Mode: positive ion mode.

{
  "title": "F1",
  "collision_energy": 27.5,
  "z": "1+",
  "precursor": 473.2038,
  "peakList": [[207.138, 100, "C13H19O2+"], [69.034, 25, "C4H5O+"], [225.149, 25, "C13H21O3+"], [133.101, 14, "C10H13+"], [123.044, 13, "C7H7O2+"], [189.127, 12, "C13H17O+"], [105.070, 12, "C8H9+"], [85.029, 11, "C4H5O2+"], [81.071, 9, "C6H9+"], [147.117, 9, "C11H15+"]]
}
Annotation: The ion is C22H33O11+. (p = 0.99).

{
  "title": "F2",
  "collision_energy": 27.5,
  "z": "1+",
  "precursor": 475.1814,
  "peakList": [[177.055, 100, "C10H9O3+"], [145.028, 41, "C9H5O2+"], [117.034, 15, "C8H5O+"], [389.148, 10], [149.060, 6, "C9H9O2+"], [339.108, 6, "C16H19O8+"], [98.976, 6], [431.159, 6], [89.039, 5, "C7H5+"], [56.966, 4]]
}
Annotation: Ion C21H31O12+, likely [M+H]+ of C21H30O12; structure open. Class: Fatty Acyls. (p = 0.94).

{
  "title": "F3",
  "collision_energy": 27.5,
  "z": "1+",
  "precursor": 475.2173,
  "peakList": [[227.164, 100, "C13H23O3+"], [99.045, 80, "C5H7O2+"], [209.154, 33, "C13H21O2+"], [85.029, 27, "C4H5O2+"], [71.050, 23, "C4H7O+"], [127.039, 18, "C6H7O3+"], [133.101, 18, "C10H13+"], [107.086, 18, "C8H11+"], [183.138, 18, "C11H19O2+"], [191.143, 16, "C13H19O+"]]
}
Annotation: The ion is C22H35O11+. (p = 0.93).

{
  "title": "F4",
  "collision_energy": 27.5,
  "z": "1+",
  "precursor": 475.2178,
  "peakList": [[145.101, 100, "C11H13+"], [165.091, 94, "C10H13O2+"], [215.107, 92, "C14H15O2+"], [125.060, 87, "C7H9O2+"], [187.112, 82, "C13H15O+"], [233.117, 77, "C14H17O3+"], [205.122, 75, "C13H17O2+"], [173.096, 65, "C12H13O+"], [105.070, 62, "C8H9+"], [251.128, 58, "C14H19O4+"]]
}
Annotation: Best ion formula, uncertain: C22H35O11+. (p = 0.61).

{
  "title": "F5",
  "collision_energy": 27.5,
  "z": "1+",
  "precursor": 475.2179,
  "peakList": [[209.154, 100, "C13H21O2+"], [227.164, 94, "C13H23O3+"], [177.055, 66, "C10H9O3+"], [95.050, 49, "C6H7O+"], [133.101, 46, "C10H13+"], [85.029, 43, "C4H5O2+"], [191.143, 41, "C13H19O+"], [109.065, 35, "C7H9O+"], [147.117, 34, "C11H15+"], [145.029, 32, "C9H5O2+"]]
}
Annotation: The ion is C22H35O11+. (p = 0.97).

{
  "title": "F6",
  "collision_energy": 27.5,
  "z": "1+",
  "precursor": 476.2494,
  "peakList": [[175.148, 100, "C13H19+"], [119.086, 25, "C9H11+"], [133.101, 24, "C10H13+"], [69.071, 7, "C5H9+"], [105.070, 6, "C8H9+"], [85.029, 6, "C4H5O2+"], [95.086, 5, "C7H11+"], [147.117, 5, "C11H15+"], [193.160, 4, "C13H21O+"]]
}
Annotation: Ion C22H38NO10+, likely [M+NH4]+ of C22H34O10; structure open. (p = 0.99).

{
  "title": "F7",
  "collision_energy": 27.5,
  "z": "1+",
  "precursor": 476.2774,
  "peakList": [[335.258, 100, "C21H35O3+"], [67.055, 31, "C5H7+"], [81.071, 25, "C6H9+"], [93.071, 19, "C7H9+"], [95.086, 16, "C7H11+"], [79.055, 14, "C6H7+"], [91.055, 10, "C7H7+"], [107.086, 8, "C8H11+"], [105.070, 7, "C8H9+"], [55.055, 7, "C4H7+"]]
}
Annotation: [M+H]+ of LPE 18:3, C23H42NO7P (rule-based lipid annotation). Double-bond position and branching are not determined.

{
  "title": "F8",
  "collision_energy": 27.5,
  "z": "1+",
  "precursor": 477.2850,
  "peakList": [[459.275, 100, "C27H39O6+"], [385.237, 60, "C24H33O4+"], [79.055, 57, "C6H7+"], [477.286, 55, "C27H41O7+ (precursor)"], [55.055, 47, "C4H7+"], [81.034, 45, "C5H5O+"], [67.055, 45, "C5H7+"], [267.159, 40, "C15H23O4+"], [367.227, 39, "C24H31O3+"], [91.055, 39, "C7H7+"]]
}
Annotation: The ion is C27H41O7+. (p = 0.95).

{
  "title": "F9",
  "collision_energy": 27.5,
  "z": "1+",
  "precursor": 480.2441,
  "peakList": [[179.143, 100, "C12H19O+"], [85.029, 88, "C4H5O2+"], [197.154, 60, "C12H21O2+"], [161.133, 58, "C12H17+"], [127.039, 57, "C6H7O3+"], [87.008, 39, "C3H3O3+"], [105.019, 38, "C3H5O4+"], [95.086, 36, "C7H11+"], [109.029, 36, "C6H5O2+"], [69.034, 35, "C4H5O+"]]
}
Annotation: Ion C21H38NO11+, likely [M+NH4]+ of C21H34O11; structure open. (p = 0.98).

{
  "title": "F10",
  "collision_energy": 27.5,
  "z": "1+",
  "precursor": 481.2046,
  "peakList": [[289.053, 100, "C9H14NaO9+"], [481.205, 86, "C22H34NaO10+ (precursor)"], [133.101, 13, "C10H13+"], [119.086, 12, "C9H11+"], [175.148, 8, "C13H19+"], [245.064, 7, "C8H14NaO7+"], [287.038, 4, "C9H12NaO9+"], [109.102, 4, "C8H13+"]]
}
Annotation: Ion C22H34NaO10+, likely [M+Na]+ of C22H34O10; structure open. (p = 0.99).

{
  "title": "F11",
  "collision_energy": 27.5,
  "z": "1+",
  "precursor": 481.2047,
  "peakList": [[481.205, 100, "C22H34NaO10+ (precursor)"], [289.053, 45, "C9H14NaO9+"], [463.194, 21, "C22H32NaO9+"], [437.216, 10, "C21H34NaO8+"], [284.157, 8], [133.101, 6, "C10H13+"], [119.086, 5, "C9H11+"], [175.148, 5, "C13H19+"], [105.070, 4, "C8H9+"], [85.029, 3, "C4H5O2+"]]
}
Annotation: Ion C22H34NaO10+, likely [M+Na]+ of C22H34O10; structure open. (p = 0.97).

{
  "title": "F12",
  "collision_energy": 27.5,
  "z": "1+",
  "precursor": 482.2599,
  "peakList": [[129.128, 100, "C8H17O+"], [111.117, 76, "C8H15+"], [85.029, 49, "C4H5O2+"], [69.071, 47, "C5H9+"], [127.039, 36, "C6H7O3+"], [105.019, 35, "C3H5O4+"], [97.029, 30, "C5H5O2+"], [89.060, 28, "C4H9O2+"], [87.008, 25, "C3H3O3+"], [217.180, 21, "C12H25O3+"]]
}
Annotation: Ion C21H40NO11+, likely [M+NH4]+ of C21H36O11; structure open. (p = 0.98).

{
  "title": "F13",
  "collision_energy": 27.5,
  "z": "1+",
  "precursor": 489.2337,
  "peakList": [[145.101, 100, "C11H13+"], [215.107, 90, "C14H15O2+"], [125.060, 84, "C7H9O2+"], [187.112, 78, "C13H15O+"], [233.117, 77, "C14H17O3+"], [205.122, 75, "C13H17O2+"], [105.070, 65, "C8H9+"], [83.050, 63, "C5H7O+"], [97.065, 62, "C6H9O+"], [173.096, 62, "C12H13O+"]]
}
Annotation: The ion is C23H37O11+. (p = 0.95).

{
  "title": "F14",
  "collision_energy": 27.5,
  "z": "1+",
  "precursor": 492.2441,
  "peakList": [[95.050, 100, "C6H7O+"], [209.154, 49, "C13H21O2+"], [153.091, 25, "C9H13O2+"], [233.118, 19, "C14H17O3+"], [99.045, 17, "C5H7O2+"], [251.128, 15, "C14H19O4+"], [145.101, 13, "C11H13+"], [105.070, 13, "C8H9+"], [191.143, 12, "C13H19O+"], [121.065, 11, "C8H9O+"]]
}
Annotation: Ion C22H38NO11+, likely [M+NH4]+ of C22H34O11; structure open. (p = 0.94).

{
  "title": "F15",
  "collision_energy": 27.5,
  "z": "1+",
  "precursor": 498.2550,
  "peakList": [[187.133, 100, "C10H19O3+"], [73.029, 80, "C3H5O2+"], [169.122, 77, "C10H17O2+"], [85.029, 57, "C4H5O2+"], [97.029, 39, "C5H5O2+"], [151.112, 32, "C10H15O+"], [81.071, 30, "C6H9+"], [69.034, 29, "C4H5O+"], [133.050, 27, "C5H9O4+"], [145.050, 23, "C6H9O4+"]]
}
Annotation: Ion C21H40NO12+, likely [M+NH4]+ of C21H36O12; structure open. (p = 0.98).

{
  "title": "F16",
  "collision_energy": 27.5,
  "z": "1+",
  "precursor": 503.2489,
  "peakList": [[133.101, 100, "C10H13+"], [137.096, 58, "C9H13O+"], [191.143, 55, "C13H19O+"], [209.154, 37, "C13H21O2+"], [107.086, 18, "C8H11+"], [149.133, 16, "C11H17+"], [121.101, 11, "C9H13+"], [81.071, 11, "C6H9+"], [135.080, 10, "C9H11O+"], [109.101, 9, "C8H13+"]]
}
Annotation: Ion C24H39O11+, likely [M+H]+ of C24H38O11; structure open. Class: Fatty Acyls. (p = 0.97).
Chance of each structure for C24H38O11 [M+H]+: 0.27 Eriojaposide A, CC1=CC(=O)CC(C)(C)C1C=CC(C)OC1OC(COC2OCC(O)C(O)C2O)C(O)C(O)C1O; 0.10 CC1=CC(=O)CC(C)(C)C1C=CC(C)OC1OC(COC2OC(CO)C(O)C2O)C(O)C(O)C1O; 0.08 3-Oxo-alpha-ionol 9-[apiosyl-(1->6)-glucoside], CC1=CC(=O)CC(C)(C)C1C=CC(C)OC1OC(COC2OCC(O)(CO)C2O)C(O)C(O)C1O; 0.55 other

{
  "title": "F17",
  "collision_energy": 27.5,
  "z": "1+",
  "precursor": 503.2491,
  "peakList": [[209.154, 100, "C13H21O2+"], [165.128, 28, "C11H17O+"], [191.143, 12, "C13H19O+"], [85.029, 11, "C4H5O2+"], [69.034, 10, "C4H5O+"], [107.086, 9, "C8H11+"], [151.112, 9, "C10H15O+"], [137.096, 8, "C9H13O+"], [121.102, 7, "C9H13+"], [285.101, 7]]
}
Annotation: Ion C24H39O11+, likely [M+H]+ of C24H38O11; structure open. (p = 0.92).

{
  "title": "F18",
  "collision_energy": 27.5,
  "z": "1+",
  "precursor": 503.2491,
  "peakList": [[209.154, 100, "C13H21O2+"], [151.112, 57, "C10H15O+"], [191.143, 54, "C13H19O+"], [137.060, 34, "C8H9O2+"], [107.086, 26, "C8H11+"], [287.055, 25], [121.102, 21, "C9H13+"], [133.102, 16, "C10H13+"], [95.086, 16, "C7H11+"], [175.075, 15, "C11H11O2+"]]
}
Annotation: Ion C24H39O11+, likely [M+H]+ of C24H38O11; structure open. (p = 0.93).

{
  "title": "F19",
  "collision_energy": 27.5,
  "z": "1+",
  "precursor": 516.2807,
  "peakList": [[214.180, 100, "C12H24NO2+"], [116.107, 13, "C6H14NO+"], [516.281, 11, "C25H42NO10+ (precursor)"], [111.044, 8, "C6H7O2+"], [196.170, 8, "C12H22NO+"], [83.050, 6, "C5H7O+"], [101.060, 5, "C5H9O2+"], [226.144, 5, "C12H20NO3+"], [71.086, 5, "C5H11+"], [55.055, 4, "C4H7+"]]
}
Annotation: Best ion formula, uncertain: C25H42NO10+. (p = 0.76).

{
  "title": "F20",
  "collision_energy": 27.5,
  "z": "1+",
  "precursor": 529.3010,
  "peakList": [[81.071, 100, "C6H9+"], [349.237, 92, "C21H33O4+"], [275.201, 86, "C18H27O2+"], [67.055, 62, "C5H7+"], [105.070, 56, "C8H9+"], [119.086, 53, "C9H11+"], [79.055, 53, "C6H7+"], [93.070, 51, "C7H9+"], [91.055, 49, "C7H7+"], [85.029, 49, "C4H5O2+"]]
}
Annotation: The ion is C27H45O10+. (p = 0.95).
Chance of each structure for C27H44O10 [M+H]+: 0.11 CCC=CCC1C(=O)C=CC1CCCCCCCC(=O)OCC(O)COC1OC(CO)C(O)C(O)C1O; 0.89 other

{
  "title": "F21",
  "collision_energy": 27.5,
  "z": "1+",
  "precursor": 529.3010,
  "peakList": [[275.201, 100, "C18H27O2+"], [81.071, 97, "C6H9+"], [67.055, 82, "C5H7+"], [367.248, 59, "C21H35O5+"], [349.237, 58, "C21H33O4+"], [93.070, 55, "C7H9+"], [85.029, 51, "C4H5O2+"], [105.070, 51, "C8H9+"], [79.055, 50, "C6H7+"], [91.055, 43, "C7H7+"]]
}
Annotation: The ion is C27H45O10+. (p = 0.95).
Chance of each structure for C27H44O10 [M+H]+: 0.11 CCC=CCC1C(=O)C=CC1CCCCCCCC(=O)OCC(O)COC1OC(CO)C(O)C(O)C1O; 0.89 other

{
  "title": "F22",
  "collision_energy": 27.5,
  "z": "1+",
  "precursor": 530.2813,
  "peakList": [[229.144, 100, "C12H21O4+"], [87.045, 65, "C4H7O2+"], [109.102, 58, "C8H13+"], [67.055, 49, "C5H7+"], [173.118, 33, "C9H17O3+"], [59.050, 33, "C3H7O+"], [287.055, 19, "C15H11O6+"], [55.055, 13, "C4H7+"], [155.107, 11, "C9H15O2+"], [57.034, 11, "C3H5O+"]]
}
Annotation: Ion C22H44NO13+, likely [M+NH4]+ of C22H40O13; structure open. (p = 0.96).

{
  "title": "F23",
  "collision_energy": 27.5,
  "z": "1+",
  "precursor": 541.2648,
  "peakList": [[275.201, 100, "C18H27O2+"], [293.211, 64, "C18H29O3+"], [121.101, 26, "C9H13+"], [85.065, 23, "C5H9O+"], [107.086, 21, "C8H11+"], [81.071, 18, "C6H9+"], [137.096, 17, "C9H13O+"], [257.190, 16, "C18H25O+"], [93.071, 16, "C7H9+"], [109.102, 15, "C8H13+"]]
}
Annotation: The ion is C27H41O11+. (p = 0.91).

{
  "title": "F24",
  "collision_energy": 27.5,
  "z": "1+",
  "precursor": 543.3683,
  "peakList": [[543.369, 100, "C33H51O6+ (precursor)"], [67.055, 27, "C5H7+"], [93.071, 25, "C7H9+"], [81.071, 25, "C6H9+"], [79.055, 23, "C6H7+"], [525.358, 18, "C33H49O5+"], [55.055, 18, "C4H7+"], [91.055, 18, "C7H7+"], [95.086, 17, "C7H11+"], [105.070, 16, "C8H9+"]]
}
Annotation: The ion is C33H51O6+. (p = 0.98).

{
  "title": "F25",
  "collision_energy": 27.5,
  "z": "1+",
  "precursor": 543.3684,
  "peakList": [[227.128, 100, "C12H19O4+"], [543.368, 74, "C33H51O6+ (precursor)"], [93.070, 46, "C7H9+"], [163.112, 45, "C11H15O+"], [95.086, 42, "C7H11+"], [135.117, 41, "C10H15+"], [79.055, 39, "C6H7+"], [107.086, 31, "C8H11+"], [81.071, 29, "C6H9+"], [67.055, 29, "C5H7+"]]
}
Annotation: The ion is C33H51O6+. (p = 0.94).

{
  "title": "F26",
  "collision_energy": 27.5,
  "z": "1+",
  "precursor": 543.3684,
  "peakList": [[543.368, 100, "C33H51O6+ (precursor)"], [67.055, 26, "C5H7+"], [79.055, 25, "C6H7+"], [81.071, 24, "C6H9+"], [93.070, 22, "C7H9+"], [91.055, 19, "C7H7+"], [95.086, 16, "C7H11+"], [107.086, 16, "C8H11+"], [525.357, 15, "C33H49O5+"], [105.070, 15, "C8H9+"]]
}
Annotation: The ion is C33H51O6+. (p = 0.98).

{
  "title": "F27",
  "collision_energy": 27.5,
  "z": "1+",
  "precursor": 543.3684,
  "peakList": [[543.370, 100, "C33H51O6+ (precursor)"], [67.055, 26, "C5H7+"], [81.071, 25, "C6H9+"], [525.358, 23, "C33H49O5+"], [91.055, 19, "C7H7+"], [79.055, 18, "C6H7+"], [131.086, 16, "C10H11+"], [105.070, 16, "C8H9+"], [93.071, 16, "C7H9+"], [55.055, 15, "C4H7+"]]
}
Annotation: The ion is C33H51O6+. (p = 0.98).

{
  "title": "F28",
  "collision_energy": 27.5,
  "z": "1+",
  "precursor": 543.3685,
  "peakList": [[543.369, 100, "C33H51O6+ (precursor)"], [67.055, 26, "C5H7+"], [81.071, 23, "C6H9+"], [79.055, 21, "C6H7+"], [525.358, 21, "C33H49O5+"], [93.071, 20, "C7H9+"], [91.055, 18, "C7H7+"], [55.055, 18, "C4H7+"], [105.070, 17, "C8H9+"], [145.101, 15, "C11H13+"]]
}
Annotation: The ion is C33H51O6+. (p = 0.98).

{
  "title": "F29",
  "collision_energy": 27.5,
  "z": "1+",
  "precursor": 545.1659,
  "peakList": [[399.108, 100, "C21H19O8+"], [302.042, 34, "C15H10O7+•"], [71.050, 24, "C4H7O+"], [85.029, 23, "C4H5O2+"], [273.040, 12, "C14H9O6+"], [153.018, 9, "C7H5O4+"], [303.050, 7, "C15H11O7+"], [217.050, 6, "C12H9O4+"], [245.044, 6, "C13H9O5+"], [129.055, 5, "C6H9O3+"]]
}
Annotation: Ion C27H29O12+, likely [M+H]+ of C27H28O12; structure open. Class: Flavonoids. (p = 0.85).

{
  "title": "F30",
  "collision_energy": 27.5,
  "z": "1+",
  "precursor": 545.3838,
  "peakList": [[545.384, 100, "C33H53O6+ (precursor)"], [527.374, 58, "C33H51O5+"], [67.055, 55, "C5H7+"], [81.071, 48, "C6H9+"], [79.055, 34, "C6H7+"], [93.071, 33, "C7H9+"], [95.086, 31, "C7H11+"], [91.055, 27, "C7H7+"], [105.070, 25, "C8H9+"], [267.159, 25, "C15H23O4+"]]
}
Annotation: The ion is C33H53O6+. (p = 0.94).

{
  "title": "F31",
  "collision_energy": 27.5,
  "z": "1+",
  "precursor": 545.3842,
  "peakList": [[545.384, 100, "C33H53O6+ (precursor)"], [67.055, 47, "C5H7+"], [527.373, 46, "C33H51O5+"], [81.071, 44, "C6H9+"], [79.055, 37, "C6H7+"], [93.071, 35, "C7H9+"], [95.086, 32, "C7H11+"], [91.055, 27, "C7H7+"], [81.034, 26, "C5H5O+"], [105.070, 23, "C8H9+"]]
}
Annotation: The ion is C33H53O6+. (p = 0.94).

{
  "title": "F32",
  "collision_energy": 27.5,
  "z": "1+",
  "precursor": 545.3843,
  "peakList": [[545.384, 100, "C33H53O6+ (precursor)"], [67.055, 45, "C5H7+"], [79.055, 42, "C6H7+"], [93.071, 41, "C7H9+"], [81.071, 40, "C6H9+"], [91.055, 33, "C7H7+"], [211.133, 31, "C12H19O3+"], [81.034, 30, "C5H5O+"], [193.123, 28, "C12H17O2+"], [95.086, 25, "C7H11+"]]
}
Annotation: The ion is C33H53O6+. (p = 0.94).

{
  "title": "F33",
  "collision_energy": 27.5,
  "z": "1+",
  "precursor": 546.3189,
  "peakList": [[405.300, 100, "C25H41O4+"], [179.143, 19, "C12H19O+"], [123.081, 12, "C8H11O+"], [81.071, 12, "C6H9+"], [95.086, 10, "C7H11+"], [331.263, 10, "C22H35O2+"], [67.055, 9, "C5H7+"], [119.086, 8, "C9H11+"], [93.070, 8, "C7H9+"], [135.081, 8, "C9H11O+"]]
}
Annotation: The ion is C27H49NO8P+. Class: Glycerophospholipids. (p = 0.96).

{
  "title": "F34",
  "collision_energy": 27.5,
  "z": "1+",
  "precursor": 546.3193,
  "peakList": [[405.300, 100, "C25H41O4+"], [179.143, 21, "C12H19O+"], [123.081, 15, "C8H11O+"], [331.263, 11, "C22H35O2+"], [81.071, 11, "C6H9+"], [95.086, 8, "C7H11+"], [133.101, 8, "C10H13+"], [107.086, 8, "C8H11+"], [119.086, 8, "C9H11+"], [67.055, 7, "C5H7+"]]
}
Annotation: The ion is C27H49NO8P+. Class: Glycerophospholipids. (p = 0.96).

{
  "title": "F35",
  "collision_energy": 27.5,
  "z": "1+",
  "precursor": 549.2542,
  "peakList": [[145.101, 100, "C11H13+"], [125.060, 92, "C7H9O2+"], [215.107, 83, "C14H15O2+"], [233.117, 80, "C14H17O3+"], [205.122, 77, "C13H17O2+"], [173.096, 71, "C12H13O+"], [187.112, 71, "C13H15O+"], [143.070, 63, "C7H11O3+"], [83.050, 62, "C5H7O+"], [105.070, 62, "C8H9+"]]
}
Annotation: Ion C25H41O13+, likely [M+H]+ of C25H40O13; structure open. (p = 0.95).

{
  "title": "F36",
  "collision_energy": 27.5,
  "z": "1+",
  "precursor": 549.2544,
  "peakList": [[145.101, 100, "C11H13+"], [125.060, 97, "C7H9O2+"], [187.112, 96, "C13H15O+"], [215.107, 92, "C14H15O2+"], [233.117, 89, "C14H17O3+"], [251.128, 86, "C14H19O4+"], [205.122, 84, "C13H17O2+"], [173.096, 76, "C12H13O+"], [97.065, 75, "C6H9O+"], [105.070, 74, "C8H9+"]]
}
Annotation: Ion C25H41O13+, likely [M+H]+ of C25H40O13; structure open. (p = 0.95).

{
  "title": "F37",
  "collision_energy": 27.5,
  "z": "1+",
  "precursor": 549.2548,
  "peakList": [[145.101, 100, "C11H13+"], [233.118, 80, "C14H17O3+"], [215.107, 76, "C14H15O2+"], [187.112, 73, "C13H15O+"], [125.060, 72, "C7H9O2+"], [251.128, 69, "C14H19O4+"], [173.096, 65, "C12H13O+"], [143.071, 64, "C7H11O3+"], [105.070, 62, "C8H9+"], [205.123, 62, "C13H17O2+"]]
}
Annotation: Ion C25H41O13+, likely [M+H]+ of C25H40O13; structure open. (p = 0.95).

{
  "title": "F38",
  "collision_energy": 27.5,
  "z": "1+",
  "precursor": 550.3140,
  "peakList": [[184.073, 100, "C5H15NO4P+"], [86.097, 34, "C5H12N+"], [125.000, 22, "C2H6O4P+"], [60.082, 8, "C3H10N+"], [550.314, 7, "C26H49NO9P+ (precursor)"], [104.108, 4, "C5H14NO+"]]
}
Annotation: The ion is C26H49NO9P+. Class: Glycerophospholipids. (p = 0.93).

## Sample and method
Organism listed for the study: Calystegia hederacea
Acquired on: Q Exactive
Data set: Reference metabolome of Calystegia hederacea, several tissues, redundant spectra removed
